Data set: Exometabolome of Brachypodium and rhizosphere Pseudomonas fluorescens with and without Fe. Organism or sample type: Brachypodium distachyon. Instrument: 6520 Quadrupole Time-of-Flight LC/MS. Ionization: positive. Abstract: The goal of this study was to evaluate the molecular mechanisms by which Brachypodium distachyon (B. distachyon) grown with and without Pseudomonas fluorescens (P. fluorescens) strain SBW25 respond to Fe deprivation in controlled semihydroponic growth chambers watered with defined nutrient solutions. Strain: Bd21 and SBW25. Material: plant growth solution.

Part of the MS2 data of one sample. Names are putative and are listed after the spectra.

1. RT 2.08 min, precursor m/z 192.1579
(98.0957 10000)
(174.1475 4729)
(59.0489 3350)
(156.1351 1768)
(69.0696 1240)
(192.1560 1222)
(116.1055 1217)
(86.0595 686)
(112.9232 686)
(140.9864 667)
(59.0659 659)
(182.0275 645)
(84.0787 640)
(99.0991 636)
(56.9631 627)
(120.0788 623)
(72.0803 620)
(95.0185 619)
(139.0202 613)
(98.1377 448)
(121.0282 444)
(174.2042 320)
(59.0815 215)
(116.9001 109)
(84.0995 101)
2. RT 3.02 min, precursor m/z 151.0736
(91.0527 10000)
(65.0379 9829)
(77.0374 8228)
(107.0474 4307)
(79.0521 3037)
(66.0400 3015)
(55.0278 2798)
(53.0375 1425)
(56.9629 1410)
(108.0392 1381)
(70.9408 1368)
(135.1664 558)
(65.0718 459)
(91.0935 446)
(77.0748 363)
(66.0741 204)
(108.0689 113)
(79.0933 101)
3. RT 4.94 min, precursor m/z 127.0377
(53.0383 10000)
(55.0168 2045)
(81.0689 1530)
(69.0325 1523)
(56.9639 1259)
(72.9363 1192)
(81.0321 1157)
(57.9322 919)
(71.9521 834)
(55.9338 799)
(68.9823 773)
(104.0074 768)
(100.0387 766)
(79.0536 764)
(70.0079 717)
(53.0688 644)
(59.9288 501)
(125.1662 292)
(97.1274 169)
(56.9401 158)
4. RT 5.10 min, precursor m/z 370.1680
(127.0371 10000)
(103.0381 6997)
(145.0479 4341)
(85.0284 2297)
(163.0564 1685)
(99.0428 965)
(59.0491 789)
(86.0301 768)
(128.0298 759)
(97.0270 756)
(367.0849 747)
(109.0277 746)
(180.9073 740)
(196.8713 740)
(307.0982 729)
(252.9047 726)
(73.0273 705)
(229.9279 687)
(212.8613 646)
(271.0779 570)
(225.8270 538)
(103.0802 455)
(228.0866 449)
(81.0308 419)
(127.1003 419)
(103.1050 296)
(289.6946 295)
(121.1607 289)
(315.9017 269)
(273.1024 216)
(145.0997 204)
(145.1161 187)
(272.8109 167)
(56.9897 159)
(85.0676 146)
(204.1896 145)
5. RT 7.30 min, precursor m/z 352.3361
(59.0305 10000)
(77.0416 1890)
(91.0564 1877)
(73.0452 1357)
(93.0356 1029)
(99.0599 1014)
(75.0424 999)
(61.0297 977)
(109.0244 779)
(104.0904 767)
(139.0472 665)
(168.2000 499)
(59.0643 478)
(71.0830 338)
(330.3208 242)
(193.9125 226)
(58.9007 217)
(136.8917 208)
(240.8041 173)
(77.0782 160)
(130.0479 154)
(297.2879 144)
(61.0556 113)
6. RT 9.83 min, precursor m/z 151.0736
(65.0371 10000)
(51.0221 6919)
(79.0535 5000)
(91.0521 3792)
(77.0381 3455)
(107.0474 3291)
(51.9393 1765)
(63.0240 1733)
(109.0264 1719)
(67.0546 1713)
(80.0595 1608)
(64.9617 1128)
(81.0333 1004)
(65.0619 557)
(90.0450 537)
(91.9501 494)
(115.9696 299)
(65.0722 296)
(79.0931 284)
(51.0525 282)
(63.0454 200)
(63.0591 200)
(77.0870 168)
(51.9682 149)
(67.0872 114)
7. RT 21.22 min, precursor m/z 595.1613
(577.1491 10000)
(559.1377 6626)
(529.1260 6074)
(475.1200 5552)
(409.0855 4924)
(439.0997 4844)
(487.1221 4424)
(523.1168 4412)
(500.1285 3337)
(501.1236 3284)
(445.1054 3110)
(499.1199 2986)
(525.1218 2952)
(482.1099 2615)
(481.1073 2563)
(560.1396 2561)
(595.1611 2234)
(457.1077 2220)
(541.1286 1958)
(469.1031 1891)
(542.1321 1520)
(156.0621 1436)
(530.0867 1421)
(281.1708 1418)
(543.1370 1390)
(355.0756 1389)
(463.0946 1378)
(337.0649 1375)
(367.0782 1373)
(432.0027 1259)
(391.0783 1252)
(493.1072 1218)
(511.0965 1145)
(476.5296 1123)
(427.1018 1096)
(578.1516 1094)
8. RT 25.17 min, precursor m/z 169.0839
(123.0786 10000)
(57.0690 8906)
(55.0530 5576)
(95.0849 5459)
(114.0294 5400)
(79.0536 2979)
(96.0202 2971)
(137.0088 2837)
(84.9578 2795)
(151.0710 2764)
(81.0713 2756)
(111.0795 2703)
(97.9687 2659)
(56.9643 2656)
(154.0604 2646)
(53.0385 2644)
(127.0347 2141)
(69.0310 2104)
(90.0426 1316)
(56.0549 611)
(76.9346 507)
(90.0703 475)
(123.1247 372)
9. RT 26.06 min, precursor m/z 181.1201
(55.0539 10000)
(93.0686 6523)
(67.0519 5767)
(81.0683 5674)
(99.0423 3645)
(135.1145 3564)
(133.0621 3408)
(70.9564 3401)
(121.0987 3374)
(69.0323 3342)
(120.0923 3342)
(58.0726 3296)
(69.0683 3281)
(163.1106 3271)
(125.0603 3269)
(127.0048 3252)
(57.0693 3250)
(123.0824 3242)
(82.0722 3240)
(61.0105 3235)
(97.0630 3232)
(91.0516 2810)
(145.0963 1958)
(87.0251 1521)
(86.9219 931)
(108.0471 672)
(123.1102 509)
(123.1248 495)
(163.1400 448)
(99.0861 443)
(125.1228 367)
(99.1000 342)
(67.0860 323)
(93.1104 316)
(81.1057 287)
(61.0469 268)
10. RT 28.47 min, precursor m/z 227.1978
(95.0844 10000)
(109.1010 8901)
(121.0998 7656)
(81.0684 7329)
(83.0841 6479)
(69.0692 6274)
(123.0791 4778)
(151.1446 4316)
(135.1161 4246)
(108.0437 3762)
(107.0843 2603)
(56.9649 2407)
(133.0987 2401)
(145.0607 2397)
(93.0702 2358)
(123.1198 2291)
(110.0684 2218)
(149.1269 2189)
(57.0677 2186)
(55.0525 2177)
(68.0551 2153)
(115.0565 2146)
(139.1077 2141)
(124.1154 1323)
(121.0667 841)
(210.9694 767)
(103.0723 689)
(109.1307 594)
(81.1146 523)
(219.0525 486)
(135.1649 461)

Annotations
1 (192.1579): The ion is C9H22NO3+.
Chance of each structure for C9H21NO3 [M+H]+: Triisopropanolamine, CC(O)CN(CC(C)O)CC(C)O (0.19) | not listed (0.81)
Fragment ions: 59.0489 C3H7O+ | 69.0696 C5H9+ | 72.0803 C4H10N+ | 86.0595 C4H8NO+ | 98.0957 C6H12N+ loss of C3H10O3 | 116.1055 C6H14NO+ loss of C3H8O2 | 174.1475 C9H20NO2+ loss of H2O | 192.1560 precursor
2 (151.0736): The ion is C9H11O2+.
Fragment ions: 53.0375 C4H5+ loss of C5H6O2 | 65.0379 C5H5+ loss of C4H6O2 | 77.0374 C6H5+ loss of C3H6O2 | 91.0527 C7H7+ loss of C2H4O2 | 107.0474 C7H7O+ loss of C2H4O
3 (127.0377): The ion is C6H7O3+.
Fragment ions: 53.0383 C4H5+ loss of C2H2O3 | 55.0168 C3H3O+ loss of C3H4O2 | 69.0325 C4H5O+ loss of C2H2O2 | 81.0321 C5H5O+ loss of CH2O2
4 (370.1680): Ion C14H28NO10+, likely [M+NH4]+ of C14H24O10; structure open.
Chance of each structure for C14H24O10 [M+NH4]+: CCOC1OC(COC(=O)CC(C)(O)CC(=O)O)C(O)C(O)C1O (0.23) | CCOC1OC(CO)C(OC(=O)CC(C)(O)CC(=O)O)C(O)C1O (0.07) | not listed (0.70)
Fragment ions: 59.0491 C3H7O+ | 73.0273 C3H5O2+ | 85.0284 C4H5O2+ | 97.0270 C5H5O2+ | 99.0428 C5H7O2+ | 103.0381 C4H7O3+ | 109.0277 C6H5O2+ | 127.0371 C6H7O3+ | 145.0479 C6H9O4+ | 271.0779 C12H15O7+ loss of C2H13NO3 | 307.0982 C12H19O9+ loss of C2H9NO
5 (352.3361): Not annotated.
6 (151.0736): The ion is C9H11O2+.
Fragment ions: 51.0221 C4H3+ | 65.0371 C5H5+ loss of C4H6O2 | 67.0546 C5H7+ loss of C4H4O2 | 77.0381 C6H5+ loss of C3H6O2 | 79.0535 C6H7+ loss of C3H4O2 | 81.0333 C5H5O+ loss of C4H6O | 107.0474 C7H7O+ loss of C2H4O
7 (595.1613): The ion is C27H31O15+.
Fragment ions: 281.1708 C16H25O4+ | 367.0782 C20H15O7+ | 427.1018 C15H23O14+ | 457.1077 C23H21O10+ | 475.1200 C23H23O11+ | 481.1073 C25H21O10+ | 487.1221 C24H23O11+ | 493.1072 C26H21O10+ | 499.1199 C25H23O11+ loss of C2H8O4 | 500.1285 C25H24O11+• | 523.1168 C27H23O11+ loss of H8O4 | 525.1218 C23H25O14+ loss of C4H6O | 541.1286 C27H25O12+ loss of 3 H2O | 559.1377 C27H27O13+ loss of 2 H2O | 577.1491 C27H29O14+ loss of H2O | 595.1611 precursor
8 (169.0839): The ion is C9H13O3+.
Fragment ions: 53.0385 C4H5+ | 55.0530 C4H7+ | 57.0690 C4H9+ | 79.0536 C6H7+ loss of C3H6O3 | 95.0849 C7H11+ loss of C2H2O3 | 96.0202 C5H4O2+• | 111.0795 C7H11O+ loss of C2H2O2 | 123.0786 C8H11O+ loss of CH2O2 | 154.0604 C8H10O3+•
9 (181.1201): The ion is C11H17O2+.
Chance of each structure: Dihydroactinidiolide, CC1(C)CCCC2(C)OC(=O)C=C12 as [M+H]+ (0.09) | 3a,5,6-trimethyl-3,4,7,7a-tetrahydro-2-benzofuran-1-one, CC1=C(C)CC2(C)COC(=O)C2C1 as [M+H]+ (0.03) | COC(=O)C(C)C1CCC(CC(C)O)O1 as [M+H-2H2O]+ (0.03) | not listed (0.85)
Fragment ions: 55.0539 C4H7+ | 57.0693 C4H9+ | 69.0323 C4H5O+ | 69.0683 C5H9+ | 81.0683 C6H9+ | 93.0686 C7H9+ loss of C4H8O2 | 97.0630 C6H9O+ loss of C5H8O | 99.0423 C5H7O2+ loss of C6H10 | 120.0923 C9H12+• | 163.1106 C11H15O+ loss of H2O
10 (227.1978): Ion C14H27O2+, likely [M+H]+ of C14H26O2; structure open.
Fragment ions: 69.0692 C5H9+ | 81.0684 C6H9+ | 83.0841 C6H11+ | 95.0844 C7H11+ | 107.0843 C8H11+ | 109.1010 C8H13+ | 121.0998 C9H13+ | 123.0791 C8H11O+
